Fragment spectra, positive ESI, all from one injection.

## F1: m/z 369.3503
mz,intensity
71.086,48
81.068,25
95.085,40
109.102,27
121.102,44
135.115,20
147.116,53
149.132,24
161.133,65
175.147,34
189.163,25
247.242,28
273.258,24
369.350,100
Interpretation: Composition C27H45+; not identified further. Eluted at 17.2 min.
Peaks: 71.086 C5H11+; 95.085 C7H11+; 109.102 C8H13+; 121.102 C9H13+; 135.115 C10H15+; 147.116 C11H15+; 149.132 C11H17+; 161.133 C12H17+; 175.147 C13H19+; 189.163 C14H21+; 247.242 C18H31+; 273.258 C20H33+; 369.350 C27H45+ precursor

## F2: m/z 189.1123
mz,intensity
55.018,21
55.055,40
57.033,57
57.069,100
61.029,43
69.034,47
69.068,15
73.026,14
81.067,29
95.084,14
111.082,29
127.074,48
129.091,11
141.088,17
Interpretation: Composition C9H17O4+; not identified further. Possibly formed in the source. Eluted at 17.1 min.
Peaks: 55.018 C3H3O+; 55.055 C4H7+; 57.033 C3H5O+; 57.069 C4H9+; 61.029 C2H5O2+; 69.034 C4H5O+; 95.084 C7H11+; 129.091 C7H13O2+

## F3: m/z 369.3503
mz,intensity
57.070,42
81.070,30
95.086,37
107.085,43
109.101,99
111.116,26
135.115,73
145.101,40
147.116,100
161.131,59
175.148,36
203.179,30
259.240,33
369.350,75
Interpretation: Composition C27H45+; not identified further. Class: Steroids and steroid derivatives. Eluted at 16.7 min.
Peaks: 57.070 C4H9+; 81.070 C6H9+; 95.086 C7H11+; 107.085 C8H11+; 109.101 C8H13+; 111.116 C8H15+; 135.115 C10H15+; 145.101 C11H13+; 147.116 C11H15+; 161.131 C12H17+; 175.148 C13H19+; 203.179 C15H23+; 259.240 C19H31+; 369.350 C27H45+ precursor

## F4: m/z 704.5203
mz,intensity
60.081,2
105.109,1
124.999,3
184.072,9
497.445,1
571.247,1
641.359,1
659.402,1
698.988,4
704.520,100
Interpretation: PC 30:1, C38H74NO8P, [M+H]+; phosphatidylcholine by its class-specific fragments. Eluted at 16.8 min.
Peaks: 60.081 C3H10N+; 124.999 C2H6O4P+; 184.072 C5H15NO4P+; 704.520 C38H75NO8P+ precursor

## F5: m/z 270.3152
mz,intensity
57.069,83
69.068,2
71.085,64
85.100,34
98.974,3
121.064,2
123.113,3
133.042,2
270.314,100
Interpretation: Composition C18H40N+; not identified further. Class: Organonitrogen compounds. Eluted at 16.5 min.
Peaks: 57.069 C4H9+; 71.085 C5H11+; 85.100 C6H13+; 270.314 C18H40N+ precursor

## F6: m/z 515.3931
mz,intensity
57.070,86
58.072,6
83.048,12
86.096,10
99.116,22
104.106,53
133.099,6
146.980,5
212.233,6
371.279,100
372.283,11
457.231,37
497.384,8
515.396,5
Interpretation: C29H55O7+; most likely C29H54O7 as [M+H]+. No structure assigned. Class: Fatty Acyls. Eluted at 17.0 min.
Peaks: 57.070 C4H9+; 83.048 C5H7O+; 99.116 C7H15+; 371.279 C21H39O5+; 497.384 C29H53O6+; 515.396 C29H55O7+ precursor
Candidates for C29H54O7 [M+H]+, with the chance of each: 0.41 CCCCC(CC)C(=O)OCC(CO)(COC(=O)C(CC)CCCC)COC(=O)C(CC)CCCC; 0.08 CCCC(CCC)C(=O)OCC(CO)(COC(=O)C(CCC)CCC)COC(=O)C(CCC)CCC (in silico); 0.51 none of these

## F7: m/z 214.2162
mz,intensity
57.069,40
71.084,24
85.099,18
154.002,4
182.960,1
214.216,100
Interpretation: Composition C13H28NO+; not identified further. Eluted at 16.7 min.
Peaks: 57.069 C4H9+; 71.084 C5H11+; 214.216 C13H28NO+ precursor

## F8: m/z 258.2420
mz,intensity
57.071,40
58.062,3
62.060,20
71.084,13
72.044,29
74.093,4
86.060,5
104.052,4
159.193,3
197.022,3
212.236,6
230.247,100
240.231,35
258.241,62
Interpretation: C15H32NO2+; most likely C15H31NO2 as [M+H]+. No structure assigned. Class: Carboxylic acids and derivatives. Eluted at 16.5 min.
Peaks: 57.071 C4H9+; 62.060 C2H8NO+; 71.084 C5H11+; 72.044 C3H6NO+; 86.060 C4H8NO+; 212.236 C14H30N+; 230.247 C14H32NO+; 240.231 C15H30NO+; 258.241 C15H32NO2+ precursor
Candidates for C15H31NO2 [M+H]+, with the chance of each: 0.20 CCCCCCCCCCCCN(C=O)CCO (in silico); 0.80 none of these

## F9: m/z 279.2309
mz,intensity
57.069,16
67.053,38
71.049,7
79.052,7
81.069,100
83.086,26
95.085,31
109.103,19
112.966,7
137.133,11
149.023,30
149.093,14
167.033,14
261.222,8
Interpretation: Composition C18H31O2+; not identified further. Eluted at 16.3 min.
Peaks: 57.069 C4H9+; 67.053 C5H7+; 71.049 C4H7O+; 81.069 C6H9+; 83.086 C6H11+; 95.085 C7H11+; 137.133 C10H17+; 261.222 C18H29O+

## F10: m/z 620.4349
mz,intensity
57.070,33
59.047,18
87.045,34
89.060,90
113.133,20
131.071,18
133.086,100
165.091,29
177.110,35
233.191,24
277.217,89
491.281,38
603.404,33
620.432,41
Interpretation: Composition C32H62NO10+; not identified further. Class: Benzene and substituted derivatives. Eluted at 16.6 min.
Peaks: 57.070 C4H9+; 87.045 C4H7O2+; 89.060 C4H9O2+; 131.071 C6H11O3+; 133.086 C6H13O3+; 165.091 C10H13O2+; 177.110 C8H17O4+; 233.191 C16H25O+; 277.217 C18H29O2+; 491.281 C24H43O10+; 603.404 C32H59O10+; 620.432 C32H62NO10+ precursor

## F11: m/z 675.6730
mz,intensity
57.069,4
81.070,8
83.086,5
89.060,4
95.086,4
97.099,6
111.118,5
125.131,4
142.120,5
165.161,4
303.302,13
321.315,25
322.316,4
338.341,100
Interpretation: Composition C44H87N2O2+; not identified further. Eluted at 16.9 min.
Peaks: 57.069 C4H9+; 81.070 C6H9+; 83.086 C6H11+; 95.086 C7H11+; 111.118 C8H15+; 321.315 C22H41O+; 338.341 C22H44NO+

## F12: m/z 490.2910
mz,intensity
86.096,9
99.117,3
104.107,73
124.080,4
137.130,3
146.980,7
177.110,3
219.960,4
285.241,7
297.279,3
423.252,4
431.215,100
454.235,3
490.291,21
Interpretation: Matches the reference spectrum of LPC 14:0: C22H46NO7P, ion [M+Na]+. Class: lysophosphatidylcholine. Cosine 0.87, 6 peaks. Eluted at 16.7 min.
Peaks: 86.096 C5H12N+; 104.107 C5H14NO+; 285.241 C17H33O3+; 431.215 C19H37NaO7P+; 490.291 C22H46NNaO7P+ precursor

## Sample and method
Organism or sample type: Mus musculus
MS platform: 6545 Q-TOF LC/MS
Run details: material: bronchoalveolar lavage fluid; treatment: no ARDS, untreated; extract: chloroform-methanol-water (1:3:1); latitude and longitude as deposited: 40.00 N, 83.02 W; health: healthy
Dataset: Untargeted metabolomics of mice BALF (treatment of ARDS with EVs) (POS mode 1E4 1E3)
